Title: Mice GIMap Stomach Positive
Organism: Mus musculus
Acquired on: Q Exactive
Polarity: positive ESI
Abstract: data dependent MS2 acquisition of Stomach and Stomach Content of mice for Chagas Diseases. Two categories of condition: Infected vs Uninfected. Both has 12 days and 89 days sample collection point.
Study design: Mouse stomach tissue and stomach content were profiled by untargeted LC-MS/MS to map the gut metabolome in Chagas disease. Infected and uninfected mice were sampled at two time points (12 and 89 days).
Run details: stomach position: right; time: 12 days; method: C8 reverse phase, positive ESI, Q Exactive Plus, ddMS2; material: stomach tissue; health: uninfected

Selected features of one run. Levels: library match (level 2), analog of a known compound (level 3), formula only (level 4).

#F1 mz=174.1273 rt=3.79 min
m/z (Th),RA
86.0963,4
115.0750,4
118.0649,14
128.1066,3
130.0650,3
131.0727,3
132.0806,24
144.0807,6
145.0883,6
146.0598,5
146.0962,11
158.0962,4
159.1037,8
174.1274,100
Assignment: Formula C12H15N, ion [M+H]+. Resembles 2,2,4-Trimethyl-1,2-dihydroquinoline (CC1=CC(C)(C)Nc2ccccc21) but not peak for peak; possibly an isomer.
Peaks: m/z 118.0649 C8H8N+ (C4H8 lost); m/z 130.0650 C9H8N+ (C3H8 lost); m/z 131.0727 C9H9N+•; m/z 132.0806 C9H10N+ (C3H6 lost); m/z 144.0807 C10H10N+ (C2H6 lost); m/z 145.0883 C10H11N+•; m/z 146.0962 C10H12N+ (C2H4 lost); m/z 158.0962 C11H12N+ (CH4 lost); m/z 159.1037 C11H13N+•; m/z 174.1274 precursor

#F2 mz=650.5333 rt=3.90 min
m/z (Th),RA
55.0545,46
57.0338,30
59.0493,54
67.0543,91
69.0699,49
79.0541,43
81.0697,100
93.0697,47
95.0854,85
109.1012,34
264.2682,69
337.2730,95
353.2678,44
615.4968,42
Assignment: The ion is C39H72NO6+. (p = 1.00).
Peaks: m/z 55.0545 C4H7+; m/z 57.0338 C3H5O+; m/z 59.0493 C3H7O+; m/z 67.0543 C5H7+; m/z 69.0699 C5H9+; m/z 79.0541 C6H7+; m/z 81.0697 C6H9+; m/z 93.0697 C7H9+; m/z 95.0854 C7H11+; m/z 109.1012 C8H13+; m/z 264.2682 C18H34N+; m/z 337.2730 C21H37O3+; m/z 353.2678 C21H37O4+; m/z 615.4968 C39H67O5+ (H2O + NH3 lost)

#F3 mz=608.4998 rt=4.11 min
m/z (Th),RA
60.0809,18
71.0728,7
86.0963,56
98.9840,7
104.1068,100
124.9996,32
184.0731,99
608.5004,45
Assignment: Lipid LPC O-25:0 (C33H70NO6P, [M+H]+); chains and positions are not fixed. (p = 0.92).
Peaks: m/z 60.0809 C3H10N+; m/z 86.0963 C5H12N+; m/z 98.9840 H4O4P+; m/z 104.1068 C5H14NO+; m/z 124.9996 C2H6O4P+; m/z 184.0731 C5H15NO4P+; m/z 608.5004 precursor

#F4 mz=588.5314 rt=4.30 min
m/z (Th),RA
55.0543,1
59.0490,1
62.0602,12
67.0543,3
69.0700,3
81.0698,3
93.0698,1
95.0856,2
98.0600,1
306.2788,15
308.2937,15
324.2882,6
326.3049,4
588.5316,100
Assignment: Ion C38H70NO3+, likely [M+H]+ of C38H69NO3; structure open. (p = 0.90).
Peaks: m/z 55.0543 C4H7+; m/z 59.0490 C3H7O+; m/z 62.0602 C2H8NO+; m/z 67.0543 C5H7+; m/z 69.0700 C5H9+; m/z 81.0698 C6H9+; m/z 93.0698 C7H9+; m/z 95.0856 C7H11+; m/z 98.0600 C5H8NO+; m/z 306.2788 C20H36NO+; m/z 308.2937 C20H38NO+; m/z 324.2882 C20H38NO2+; m/z 326.3049 C20H40NO2+; m/z 588.5316 precursor
Candidates for C38H69NO3 [M+H]+, with the chance of each: CCCCCC=CCC=CCCCCCCCC(=O)NCCOC(=O)CCCCCCCC=CCCCCCCCC (in silico): 19%; something else: 81%

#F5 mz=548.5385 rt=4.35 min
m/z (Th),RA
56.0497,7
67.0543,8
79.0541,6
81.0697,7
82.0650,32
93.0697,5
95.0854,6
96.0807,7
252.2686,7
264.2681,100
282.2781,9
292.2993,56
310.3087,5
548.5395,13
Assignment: The ion is C36H70NO2+. (p = 1.00).
Peaks: m/z 56.0497 C3H6N+; m/z 67.0543 C5H7+; m/z 79.0541 C6H7+; m/z 81.0697 C6H9+; m/z 82.0650 C5H8N+; m/z 93.0697 C7H9+; m/z 95.0854 C7H11+; m/z 96.0807 C6H10N+; m/z 252.2686 C17H34N+; m/z 264.2681 C18H34N+; m/z 282.2781 C18H36NO+; m/z 292.2993 C20H38N+; m/z 310.3087 C20H40NO+; m/z 548.5395 precursor

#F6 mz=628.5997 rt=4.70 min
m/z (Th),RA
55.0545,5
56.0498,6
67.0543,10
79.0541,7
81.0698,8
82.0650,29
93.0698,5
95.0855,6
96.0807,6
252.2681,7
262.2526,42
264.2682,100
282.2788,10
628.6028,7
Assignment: Level 3: Cer 42:3;O2 | C42H79NO3 | [M+H-H2O]+. Only the total of carbons and double bonds is known.
Peaks: m/z 55.0545 C4H7+; m/z 56.0498 C3H6N+; m/z 67.0543 C5H7+; m/z 79.0541 C6H7+; m/z 81.0698 C6H9+; m/z 82.0650 C5H8N+; m/z 93.0698 C7H9+; m/z 95.0855 C7H11+; m/z 96.0807 C6H10N+; m/z 252.2681 C17H34N+; m/z 262.2526 C18H32N+; m/z 264.2682 C18H34N+; m/z 282.2788 C18H36NO+; m/z 628.6028 precursor

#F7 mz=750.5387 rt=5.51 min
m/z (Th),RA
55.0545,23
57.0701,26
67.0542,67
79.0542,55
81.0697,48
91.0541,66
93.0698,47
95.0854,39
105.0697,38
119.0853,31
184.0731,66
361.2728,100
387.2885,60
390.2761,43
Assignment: The ion is C43H77NO7P+. (p = 0.96).
Peaks: m/z 55.0545 C4H7+; m/z 57.0701 C4H9+; m/z 67.0542 C5H7+; m/z 79.0542 C6H7+; m/z 81.0697 C6H9+; m/z 91.0541 C7H7+; m/z 93.0698 C7H9+; m/z 95.0854 C7H11+; m/z 105.0697 C8H9+; m/z 119.0853 C9H11+; m/z 184.0731 C5H15NO4P+; m/z 361.2728 C23H37O3+; m/z 387.2885 C25H39O3+; m/z 390.2761 C20H41NO4P+
